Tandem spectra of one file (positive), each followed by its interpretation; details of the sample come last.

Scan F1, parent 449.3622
**VS [over 50%]** 413.3414 [C28H45O2+]
**S [15 to 50%]** 69.0707 [C5H9+], 81.0707 [C6H9+], 95.0860 [C7H11+], 97.1018 [C7H13+], 105.0701 [C8H9+], 107.0857 [C8H11+], 109.1015 [C8H13+], 121.1013, 133.1014, 145.1014, 147.1171, 159.1169 [C12H15+], 367.3355 [C27H43+], 385.3468 [C27H45O+], 395.3325, 431.3511 [C28H47O3+]
**M [4 to 15%]** 123.1172 [C9H15+], 135.1169, 149.1328 [C11H17+], 161.1329 [C12H17+], 241.1944 [C18H25+]
Best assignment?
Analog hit: a known compound | CC(C)CCCC(C)C1CCC2C3CC4OC45CC(O)CCC5(C)C3CCC12C | [M+H]+ | delta +46.0055 | +CH2O2. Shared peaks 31, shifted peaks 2. Likely C28H48O4, observed as [M+H]+. The link is tentative. Observed at 400 s.

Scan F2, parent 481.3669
**VS [over 50%]** 421.3456 [C30H45O+], 481.3697 [C32H49O3+ (precursor)]
**S [15 to 50%]** 95.0862 [C7H11+], 439.3550
**M [4 to 15%]** 69.0707 [C5H9+], 81.0705 [C6H9+], 107.0857 [C8H11+], 109.1015 [C8H13+], 119.0860 [C9H11+], 121.1014, 133.1015, 135.1167, 140.0702, 166.0497, 168.0657, 189.1638 [C14H21+], 259.2057 [C18H27O+], 377.7268
**W [up to 4%]** 147.1164, 149.1326 [C11H17+], 175.1481 [C13H19+], 377.6865
What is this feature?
Composition C32H49O3+; not identified further. (p = 0.99). Observed at 395 s.

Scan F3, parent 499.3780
**VS [over 50%]** 439.3571 [C30H47O2+]
**S [15 to 50%]** 95.0862 [C7H11+], 409.3463 [C29H45O+], 421.3467 [C30H45O+], 499.3813 [C32H51O4+ (precursor)]
**M [4 to 15%]** 69.0707 [C5H9+], 81.0706 [C6H9+], 105.0704 [C8H9+], 107.0861 [C8H11+], 109.1016 [C8H13+], 119.0857 [C9H11+], 121.1018, 123.1170 [C9H15+], 135.1168, 147.1168, 149.1328 [C11H17+], 161.1326 [C12H17+], 173.1325 [C13H17+], 175.1482 [C13H19+], 189.1637 [C14H21+], 203.1434 [C14H19O+], 259.2054 [C18H27O+]
Annotation?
Composition C32H51O4+; not identified further. (p = 0.99). Observed at 393 s.

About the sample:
Species: Cerbera manghas
Acquired on: Q Exactive
This injection: extract: ethyl acetate (100%); method: Q Exactive, reverse phase C18, ESI positive; material: leaves
Title: sdiv ecometabolomics toydataset
Tags: ecometabolomics
